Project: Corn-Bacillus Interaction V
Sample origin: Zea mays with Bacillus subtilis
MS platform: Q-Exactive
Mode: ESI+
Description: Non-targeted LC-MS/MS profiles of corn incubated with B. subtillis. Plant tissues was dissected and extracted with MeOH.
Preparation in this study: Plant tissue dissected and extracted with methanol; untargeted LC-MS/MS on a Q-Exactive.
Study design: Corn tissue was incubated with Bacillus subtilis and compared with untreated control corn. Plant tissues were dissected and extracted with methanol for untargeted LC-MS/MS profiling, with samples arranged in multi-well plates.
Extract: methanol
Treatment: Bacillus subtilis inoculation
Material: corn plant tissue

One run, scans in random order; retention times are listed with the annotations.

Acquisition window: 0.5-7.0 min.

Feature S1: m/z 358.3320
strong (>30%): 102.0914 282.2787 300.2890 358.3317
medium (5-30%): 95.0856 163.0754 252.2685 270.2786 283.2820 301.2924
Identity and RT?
Ion C21H44NO3+, likely [M+H]+ of C21H43NO3; structure open. (p = 0.77). RT 5.2 min.
Fragment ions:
- 95.0856 C7H11+
- 102.0914 C5H12NO+
- 252.2685 C17H34N+ loss of C4H10O3
- 270.2786 C17H36NO+ loss of C4H8O2
- 282.2787 C18H36NO+ loss of C3H8O2
- 300.2890 C18H38NO2+ loss of C3H6O
- 358.3317 precursor

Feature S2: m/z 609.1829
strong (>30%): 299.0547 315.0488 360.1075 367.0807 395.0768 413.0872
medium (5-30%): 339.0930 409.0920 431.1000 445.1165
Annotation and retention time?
Ion C28H33O15+, likely [M+H]+ of C28H32O15; structure open. (p = 0.96). RT 3.0 min.
Fragment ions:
- 299.0547 C16H11O6+
- 315.0488 C16H11O7+
- 339.0930 C12H19O11+
- 360.1075 C15H20O10+•
- 367.0807 C20H15O7+
- 413.0872 C21H17O9+ loss of C7H16O6
- 431.1000 C21H19O10+ loss of C7H14O5
- 445.1165 C15H25O15+ loss of C13H8

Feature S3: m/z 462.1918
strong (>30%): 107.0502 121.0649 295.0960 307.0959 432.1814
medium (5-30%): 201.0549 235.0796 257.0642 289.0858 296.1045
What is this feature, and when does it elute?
Ion C27H28NO6+, likely [M+H]+ of C27H27NO6; structure open. Likely class: 2-arylbenzofuran flavonoids. (p = 0.92). RT 3.5 min.
Chance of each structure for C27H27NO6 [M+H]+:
- 0.15 COc1cc(C=CC(=O)NCCc2ccc(O)cc2)cc2c1OC(c1ccc(O)cc1)C2CO (in silico)
- 0.85 something else
Fragment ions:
- 121.0649 C8H9O+
- 201.0549 C12H9O3+
- 289.0858 C19H13O3+ loss of C8H15NO3
- 295.0960 C18H15O4+ loss of C9H13NO2
- 296.1045 C18H16O4+•
- 307.0959 C19H15O4+ loss of C8H13NO2
- 432.1814 C26H26NO5+ loss of CH2O

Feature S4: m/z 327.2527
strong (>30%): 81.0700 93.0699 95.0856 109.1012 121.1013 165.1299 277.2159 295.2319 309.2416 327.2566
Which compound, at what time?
Ion C19H35O4+, likely [M+H]+ of C19H34O4; structure open. (p = 0.90). RT 5.3 min.
Fragment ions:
- 81.0700 C6H9+
- 93.0699 C7H9+
- 95.0856 C7H11+
- 109.1012 C8H13+
- 121.1013 C9H13+
- 277.2159 C18H29O2+ loss of CH6O2
- 309.2416 C19H33O3+ loss of H2O
- 327.2566 precursor

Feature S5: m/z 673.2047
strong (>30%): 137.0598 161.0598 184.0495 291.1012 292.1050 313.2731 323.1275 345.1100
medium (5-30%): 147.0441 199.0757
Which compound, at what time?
Ion C38H34NaO10+, likely [M+Na]+ of C38H34O10; structure open. (p = 0.98). RT 5.0 min.
Chance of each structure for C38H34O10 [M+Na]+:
- 0.11 COc1cc(C2Oc3c(OC)cc(C=CCOC(=O)C=Cc4ccc(O)cc4)cc3C2COC(=O)C=Cc2ccc(O)cc2)ccc1O (in silico)
- 0.03 COc1cc(C2Oc3c(ccc(C=CCOC(=O)C=Cc4ccc(O)cc4)c3OC)C2COC(=O)C=Cc2ccc(O)cc2)ccc1O (in silico)
- 0.86 something else
Fragment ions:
- 137.0598 C8H9O2+
- 147.0441 C9H7O2+
- 161.0598 C10H9O2+
- 184.0495 C10H9NaO2+•
- 199.0757 C13H11O2+
- 291.1012 C19H15O3+
- 345.1100 C20H18NaO4+

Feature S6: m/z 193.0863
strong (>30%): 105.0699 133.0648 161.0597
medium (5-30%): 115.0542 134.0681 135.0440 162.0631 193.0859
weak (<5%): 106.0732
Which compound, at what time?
Composition C11H13O3+; not identified further. Likely class: Phenols. (p = 1.00). RT 4.3 min.
Fragment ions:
- 105.0699 C8H9+ loss of C3H4O3
- 115.0542 C9H7+ loss of C2H6O3
- 133.0648 C9H9O+ loss of C2H4O2
- 135.0440 C8H7O2+ loss of C3H6O
- 161.0597 C10H9O2+ loss of CH4O
- 193.0859 precursor

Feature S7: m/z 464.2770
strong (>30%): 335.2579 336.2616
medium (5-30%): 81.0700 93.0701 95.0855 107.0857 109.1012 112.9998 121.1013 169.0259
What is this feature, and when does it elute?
Ion C22H43NO7P+, likely [M+NH4]+ of C22H39O7P; structure open. Likely class: Glycerophospholipids. (p = 0.96). RT 5.1 min.
Chance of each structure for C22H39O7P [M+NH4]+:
- 0.16 CCC=CCC=CCC=CCCCCCCCC(=O)OCC(O)COP(=O)(O)OC (in silico)
- 0.03 CCC=CCC=CCC=CCCCCCCCC(=O)OC(CO)COP(=O)(O)OC (in silico)
- 0.81 something else
Fragment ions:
- 81.0700 C6H9+
- 93.0701 C7H9+
- 95.0855 C7H11+
- 107.0857 C8H11+
- 109.1012 C8H13+
- 112.9998 CH6O4P+
- 121.1013 C9H13+
- 169.0259 C4H10O5P+
- 335.2579 C21H35O3+ loss of CH8NO4P

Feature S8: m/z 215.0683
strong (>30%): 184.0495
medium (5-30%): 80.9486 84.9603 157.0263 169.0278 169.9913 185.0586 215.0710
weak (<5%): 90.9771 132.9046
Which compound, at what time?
Composition C11H12NaO3+; not identified further. Another ion of the same compound would help confirm this. (p = 0.98). RT 4.3 min.
Fragment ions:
- 157.0263 C8H6NaO2+ loss of C3H6O
- 184.0495 C10H9NaO2+•
- 185.0586 C10H10NaO2+ loss of CH2O

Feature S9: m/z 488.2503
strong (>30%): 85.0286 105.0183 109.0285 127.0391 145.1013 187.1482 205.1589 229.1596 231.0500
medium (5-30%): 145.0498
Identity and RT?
Composition C23H38NO10+; not identified further. (p = 0.94). RT 3.3 min.
Fragment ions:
- 85.0286 C4H5O2+
- 105.0183 C3H5O4+
- 109.0285 C6H5O2+
- 127.0391 C6H7O3+
- 145.0498 C6H9O4+
- 145.1013 C11H13+
- 187.1482 C14H19+
- 205.1589 C14H21O+
- 229.1596 C16H21O+
- 231.0500 C9H11O7+

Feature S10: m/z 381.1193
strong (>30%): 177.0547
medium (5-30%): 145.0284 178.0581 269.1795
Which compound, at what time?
Composition C18H21O9+; not identified further. Likely class: Cinnamic acids and derivatives. (p = 0.96). RT 3.2 min.
Fragment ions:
- 145.0284 C9H5O2+
- 177.0547 C10H9O3+

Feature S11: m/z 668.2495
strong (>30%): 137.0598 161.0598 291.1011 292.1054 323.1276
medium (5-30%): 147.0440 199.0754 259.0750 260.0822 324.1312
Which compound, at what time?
Ion C38H38NO10+, likely [M+NH4]+ of C38H34O10; structure open. (p = 0.97). RT 5.0 min.
Chance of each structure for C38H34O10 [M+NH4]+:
- 0.16 COc1cc(C2Oc3c(OC)cc(C=CCOC(=O)C=Cc4ccc(O)cc4)cc3C2COC(=O)C=Cc2ccc(O)cc2)ccc1O (in silico)
- 0.03 COc1cc(C2Oc3c(ccc(C=CCOC(=O)C=Cc4ccc(O)cc4)c3OC)C2COC(=O)C=Cc2ccc(O)cc2)ccc1O (in silico)
- 0.81 something else
Fragment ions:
- 137.0598 C8H9O2+
- 147.0440 C9H7O2+
- 161.0598 C10H9O2+
- 199.0754 C13H11O2+
- 259.0750 C18H11O2+
- 260.0822 C18H12O2+•
- 291.1011 C19H15O3+
- 323.1276 C20H19O4+

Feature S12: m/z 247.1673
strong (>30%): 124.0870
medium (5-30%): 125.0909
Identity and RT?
Composition C12H19N6+; not identified further. (p = 0.97). RT 3.7 min.
Fragment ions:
- 124.0870 C6H10N3+ loss of C6H9N3

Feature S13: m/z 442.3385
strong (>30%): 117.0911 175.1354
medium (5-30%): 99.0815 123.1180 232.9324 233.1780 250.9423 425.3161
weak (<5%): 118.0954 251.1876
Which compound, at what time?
Composition C21H48NO8+; not identified further. (p = 1.00). RT 3.5 min.
Fragment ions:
- 99.0815 C6H11O+
- 117.0911 C6H13O2+
- 175.1354 C12H17N+•
- 233.1780 C15H23NO+•

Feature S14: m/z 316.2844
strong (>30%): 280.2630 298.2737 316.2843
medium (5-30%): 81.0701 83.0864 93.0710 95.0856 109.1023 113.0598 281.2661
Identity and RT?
Ion C18H38NO3+, likely [M+H]+ of C18H37NO3; structure open. (p = 0.82). RT 4.6 min.
Fragment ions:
- 81.0701 C6H9+
- 83.0864 C6H11+
- 95.0856 C7H11+
- 113.0598 C6H9O2+
- 280.2630 C18H34NO+ loss of 2 H2O
- 298.2737 C18H36NO2+ loss of H2O
- 316.2843 precursor

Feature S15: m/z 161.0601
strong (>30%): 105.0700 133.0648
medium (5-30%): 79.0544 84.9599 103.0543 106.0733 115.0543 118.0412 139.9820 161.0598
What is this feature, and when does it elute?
Composition C10H9O2+; not identified further. Possibly formed in the source. (p = 1.00). RT 4.3 min.
Fragment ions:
- 79.0544 C6H7+ loss of C4H2O2
- 103.0543 C8H7+ loss of C2H2O2
- 105.0700 C8H9+ loss of C2O2
- 115.0543 C9H7+ loss of CH2O2
- 133.0648 C9H9O+ loss of CO
- 161.0598 precursor

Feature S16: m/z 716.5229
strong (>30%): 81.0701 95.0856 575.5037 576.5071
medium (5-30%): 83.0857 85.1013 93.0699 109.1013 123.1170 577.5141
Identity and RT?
Composition C39H75NO8P+; not identified further. Likely class: Glycerophospholipids. (p = 1.00). RT 5.1 min.
Fragment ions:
- 81.0701 C6H9+
- 83.0857 C6H11+
- 85.1013 C6H13+
- 93.0699 C7H9+
- 95.0856 C7H11+
- 109.1013 C8H13+
- 123.1170 C9H15+
- 575.5037 C37H67O4+ loss of C2H8NO4P

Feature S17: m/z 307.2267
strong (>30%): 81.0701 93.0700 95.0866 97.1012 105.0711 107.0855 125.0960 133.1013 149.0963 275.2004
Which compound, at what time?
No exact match. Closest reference: FA 18:3;O2 ([M+H-H2O]+ 293.2111), shifted by +14.0157 (+CH2). That gives C19H31O3+. Probably one more CH2 (methylated form or homolog); the site is not known. Treat the relationship as a lead only. RT 5.5 min.
Fragment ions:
- 81.0701 C6H9+
- 93.0700 C7H9+
- 95.0866 C7H11+
- 97.1012 C7H13+
- 107.0855 C8H11+
- 125.0960 C8H13O+ loss of C11H18O2
- 133.1013 C10H13+ loss of C9H18O3
- 149.0963 C10H13O+ loss of C9H18O2
- 275.2004 C18H27O2+ loss of CH4O

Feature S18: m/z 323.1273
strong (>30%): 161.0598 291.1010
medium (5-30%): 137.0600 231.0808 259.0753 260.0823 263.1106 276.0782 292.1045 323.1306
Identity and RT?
Composition C20H19O4+; not identified further. (p = 1.00). RT 5.0 min.
Fragment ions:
- 137.0600 C8H9O2+ loss of C12H10O2
- 161.0598 C10H9O2+ loss of C10H10O2
- 231.0808 C17H11O+ loss of C3H8O3
- 259.0753 C18H11O2+ loss of C2H8O2
- 260.0823 C18H12O2+•
- 276.0782 C18H12O3+•
- 291.1010 C19H15O3+ loss of CH4O
- 323.1306 precursor

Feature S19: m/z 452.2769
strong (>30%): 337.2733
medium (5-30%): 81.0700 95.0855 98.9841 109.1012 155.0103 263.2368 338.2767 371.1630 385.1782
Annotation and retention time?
Composition C21H43NO7P+; not identified further. Likely class: Glycerophospholipids. (p = 0.99). RT 5.2 min.
Fragment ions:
- 81.0700 C6H9+
- 95.0855 C7H11+
- 98.9841 H4O4P+
- 109.1012 C8H13+
- 155.0103 C3H8O5P+
- 263.2368 C18H31O+ loss of C3H12NO6P

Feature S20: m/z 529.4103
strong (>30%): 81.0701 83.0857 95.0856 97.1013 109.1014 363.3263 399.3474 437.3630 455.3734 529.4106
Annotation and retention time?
Ion formula probably C30H57O7+. (p = 0.56). RT 5.6 min.
Fragment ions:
- 81.0701 C6H9+
- 83.0857 C6H11+
- 95.0856 C7H11+
- 97.1013 C7H13+
- 109.1014 C8H13+
- 363.3263 C24H43O2+ loss of C6H14O5
- 399.3474 C24H47O4+ loss of C6H10O3
- 437.3630 C27H49O4+ loss of C3H8O3
- 455.3734 C27H51O5+ loss of C3H6O2
- 529.4106 precursor

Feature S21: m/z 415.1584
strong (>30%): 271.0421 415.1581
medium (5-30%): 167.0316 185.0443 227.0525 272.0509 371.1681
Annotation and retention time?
Ion C17H28NaO10+, likely [M+Na]+ of C17H28O10; structure open. (p = 0.93). RT 3.4 min.
Chance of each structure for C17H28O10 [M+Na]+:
- 0.19 CCCCCCCC(=O)OC1OC(COC(=O)CC(=O)O)C(O)C(O)C1O (in silico)
- 0.81 something else
Fragment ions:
- 167.0316 C6H8NaO4+
- 185.0443 C8H9O5+
- 227.0525 C8H12NaO6+ loss of C9H16O4
- 271.0421 C9H12NaO8+ loss of C8H16O2
- 371.1681 C16H28NaO8+ loss of CO2
- 415.1581 precursor

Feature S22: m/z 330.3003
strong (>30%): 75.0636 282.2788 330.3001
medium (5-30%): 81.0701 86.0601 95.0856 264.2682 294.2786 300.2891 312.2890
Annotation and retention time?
Composition C19H40NO3+; not identified further. (p = 0.99). RT 5.1 min.
Fragment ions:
- 81.0701 C6H9+
- 86.0601 C4H8NO+
- 95.0856 C7H11+
- 264.2682 C18H34N+ loss of CH6O3
- 282.2788 C18H36NO+ loss of CH4O2
- 294.2786 C19H36NO+ loss of 2 H2O
- 300.2891 C18H38NO2+ loss of CH2O
- 312.2890 C19H38NO2+ loss of H2O
- 330.3001 precursor

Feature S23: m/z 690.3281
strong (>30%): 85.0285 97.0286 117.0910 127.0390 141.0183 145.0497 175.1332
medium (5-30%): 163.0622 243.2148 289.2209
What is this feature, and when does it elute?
Composition C32H52NO15+; not identified further. (p = 0.98). RT 3.3 min.
Fragment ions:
- 85.0285 C4H5O2+
- 97.0286 C5H5O2+
- 117.0910 C6H13O2+
- 127.0390 C6H7O3+
- 141.0183 C6H5O4+
- 145.0497 C6H9O4+
- 163.0622 C9H9NO2+•
- 175.1332 C9H19O3+

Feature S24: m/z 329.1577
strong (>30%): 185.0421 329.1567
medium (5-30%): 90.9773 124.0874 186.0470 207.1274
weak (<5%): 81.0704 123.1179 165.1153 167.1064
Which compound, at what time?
Ion C14H26NaO7+, likely [M+Na]+ of C14H26O7; structure open. (p = 0.91). RT 3.1 min.
Fragment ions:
- 81.0704 C6H9+
- 123.1179 C9H15+
- 167.1064 C10H15O2+ loss of C4H11NaO5
- 185.0421 C6H10NaO5+ loss of C8H16O2
- 329.1567 precursor

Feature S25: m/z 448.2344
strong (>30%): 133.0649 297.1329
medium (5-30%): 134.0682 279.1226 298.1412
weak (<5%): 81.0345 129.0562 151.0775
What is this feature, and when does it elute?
Ion C24H34NO7+, likely [M+NH4]+ of C24H30O7; structure open. Likely class: Benzene and substituted derivatives. (p = 0.91). RT 4.6 min.
Fragment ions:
- 81.0345 C5H5O+
- 133.0649 C9H9O+
- 279.1226 C15H19O5+ loss of C9H15NO2
- 297.1329 C15H21O6+ loss of C9H13NO

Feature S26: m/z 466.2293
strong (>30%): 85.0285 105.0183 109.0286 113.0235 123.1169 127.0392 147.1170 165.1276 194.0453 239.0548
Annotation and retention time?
Composition C20H36NO11+; not identified further. (p = 1.00). RT 3.0 min.
Fragment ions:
- 85.0285 C4H5O2+
- 105.0183 C3H5O4+
- 109.0286 C6H5O2+
- 113.0235 C5H5O3+
- 123.1169 C9H15+
- 127.0392 C6H7O3+
- 147.1170 C11H15+
- 165.1276 C11H17O+
- 194.0453 C9H8NO4+
- 239.0548 C11H11O6+

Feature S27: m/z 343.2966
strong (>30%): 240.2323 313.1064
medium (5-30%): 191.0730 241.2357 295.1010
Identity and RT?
Composition C19H39N2O3+; not identified further. Likely class: Carboxylic acids and derivatives. (p = 0.97). RT 4.2 min.
Fragment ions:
- 240.2323 C15H30NO+ loss of C4H9NO2

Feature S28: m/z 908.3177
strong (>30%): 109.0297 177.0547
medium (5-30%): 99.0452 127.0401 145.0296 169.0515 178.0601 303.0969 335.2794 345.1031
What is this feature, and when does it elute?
Composition C42H54NO21+; not identified further. (p = 0.98). RT 4.2 min.
Fragment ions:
- 127.0401 C6H7O3+
- 169.0515 C11H7NO+•
- 177.0547 C10H9O3+
- 335.2794 C18H39O5+
- 345.1031 C11H21O12+

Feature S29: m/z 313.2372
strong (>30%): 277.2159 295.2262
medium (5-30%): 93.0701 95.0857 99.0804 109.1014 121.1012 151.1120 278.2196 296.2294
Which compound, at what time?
Ion C18H33O4+, likely [M+H]+ of C18H32O4; structure open. (p = 0.82). RT 4.8 min.
Fragment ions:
- 93.0701 C7H9+
- 95.0857 C7H11+
- 99.0804 C6H11O+
- 109.1014 C8H13+
- 121.1012 C9H13+ loss of C9H20O4
- 151.1120 C10H15O+ loss of C8H18O3
- 277.2159 C18H29O2+ loss of 2 H2O
- 295.2262 C18H31O3+ loss of H2O

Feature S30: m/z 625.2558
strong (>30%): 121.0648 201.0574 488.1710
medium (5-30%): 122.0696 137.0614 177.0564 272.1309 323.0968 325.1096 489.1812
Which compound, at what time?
Ion C36H37N2O8+, likely [M+H]+ of C36H36N2O8; structure open. (p = 0.96). RT 3.5 min.
Chance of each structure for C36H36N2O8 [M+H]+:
- 0.10 Cannabisin D, COc1cc(C2c3cc(O)c(OC)cc3C=C(C(=O)NCCc3ccc(O)cc3)C2C(=O)NCCc2ccc(O)cc2)ccc1O
- 0.09 Grossamide or its isomer, COc1cc(C2Oc3c(OC)cc(C=CC(=O)NCCc4ccc(O)cc4)cc3C2C(=O)NCCc2ccc(O)cc2)ccc1O
- 0.05 Heliotropamide, COc1cc(C=C2C(=O)N(CCc3ccc(O)cc3)C(c3ccc(O)c(OC)c3)C2C(=O)NCCc2ccc(O)cc2)ccc1O
- 0.05 COc1cc(C=C(C(=O)NCCc2ccc(O)cc2)C(=Cc2ccc(O)c(OC)c2)C(=O)NCCc2ccc(O)cc2)ccc1O
- 0.05 COc1cc(C2c3cc(O)c(OC)cc3C(=CC(=O)NCCc3ccc(O)cc3)C2C(=O)NCCc2ccc(O)cc2)ccc1O
- 0.66 something else
Fragment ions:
- 121.0648 C8H9O+
- 488.1710 C28H26NO7+ loss of C8H11NO
- 489.1812 C31H25N2O4+ loss of C5H12O4

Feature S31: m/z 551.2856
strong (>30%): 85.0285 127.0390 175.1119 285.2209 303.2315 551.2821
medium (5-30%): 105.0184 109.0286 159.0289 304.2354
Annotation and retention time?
Ion C29H43O10+, likely [M+H]+ of C29H42O10; structure open. Likely class: Prenol lipids. (p = 0.93). RT 3.8 min.
Fragment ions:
- 85.0285 C4H5O2+
- 105.0184 C3H5O4+
- 109.0286 C6H5O2+
- 127.0390 C6H7O3+
- 159.0289 C6H7O5+
- 175.1119 C12H15O+
- 285.2209 C20H29O+
- 303.2315 C20H31O2+
- 551.2821 precursor

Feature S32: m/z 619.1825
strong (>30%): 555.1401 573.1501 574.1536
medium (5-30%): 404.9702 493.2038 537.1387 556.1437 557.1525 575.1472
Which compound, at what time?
C26H29ClFN8O7+ fits the precursor and fragments; [M+H]+ of C26H28ClFN8O7. Structure not assigned. RT 4.4 min.
Fragment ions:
- 555.1401 C25H24ClN6O7+ loss of CH5FN2
- 557.1525 C25H26ClN6O7+ loss of CH3FN2
- 573.1501 C25H25ClFN7O6+•
- 575.1472 C25H25ClFN6O7+ loss of CH4N2

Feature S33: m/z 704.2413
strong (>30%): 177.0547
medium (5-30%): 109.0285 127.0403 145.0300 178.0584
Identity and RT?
Ion C30H42NO18+, likely [M+NH4]+ of C30H38O18; structure open. Likely class: Carboxylic acids and derivatives. (p = 0.99). RT 3.2 min.
Chance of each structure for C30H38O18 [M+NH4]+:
- 0.08 COc1cc(C=CC(=O)OCC2OC(COC(C)=O)(OC3OC(COC(C)=O)C(OC(C)=O)C(O)C3OC(C)=O)C(O)C2O)ccc1O
- 0.06 COc1cc(C=CC(=O)OC2C(O)C(CO)OC2(COC(C)=O)OC2OC(COC(C)=O)C(O)C(OC(C)=O)C2OC(C)=O)ccc1O
- 0.04 COc1cc(C=CC(=O)OC2C(O)C(CO)OC2(COC(C)=O)OC2OC(COC(C)=O)C(OC(C)=O)C(OC(C)=O)C2O)ccc1O (in silico)
- 0.82 something else
Fragment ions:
- 109.0285 C6H5O2+
- 177.0547 C10H9O3+

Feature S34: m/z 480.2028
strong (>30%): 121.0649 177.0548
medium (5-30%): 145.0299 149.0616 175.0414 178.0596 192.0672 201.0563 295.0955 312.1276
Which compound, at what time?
Ion C27H30NO7+, likely [M+H]+ of C27H29NO7; structure open. (p = 0.90). RT 3.1 min.
Chance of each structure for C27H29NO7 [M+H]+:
- 0.16 COc1cc(C=CC(=O)NCCc2ccc(O)cc2)ccc1OC(CO)C(O)c1ccc(O)cc1 (in silico)
- 0.84 something else
Fragment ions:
- 121.0649 C8H9O+
- 177.0548 C10H9O3+
- 295.0955 C18H15O4+ loss of C9H15NO3

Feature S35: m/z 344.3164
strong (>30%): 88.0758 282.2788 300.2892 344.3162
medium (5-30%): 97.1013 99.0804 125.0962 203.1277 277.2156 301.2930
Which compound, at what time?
Composition C20H42NO3+; not identified further. (p = 0.99). RT 5.1 min.
Fragment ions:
- 88.0758 C4H10NO+
- 97.1013 C7H13+
- 99.0804 C6H11O+
- 125.0962 C8H13O+
- 282.2788 C18H36NO+ loss of C2H6O2
- 300.2892 C18H38NO2+ loss of C2H4O
- 344.3162 precursor

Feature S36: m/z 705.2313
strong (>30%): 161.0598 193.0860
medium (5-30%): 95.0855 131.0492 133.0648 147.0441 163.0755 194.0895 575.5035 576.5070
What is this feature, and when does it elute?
Ion C39H38NaO11+, likely [M+Na]+ of C39H38O11; structure open. (p = 0.93). RT 5.0 min.
Fragment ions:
- 95.0855 C7H11+
- 131.0492 C9H7O+
- 133.0648 C9H9O+
- 147.0441 C9H7O2+
- 161.0598 C10H9O2+
- 163.0755 C10H11O2+
- 193.0860 C11H13O3+
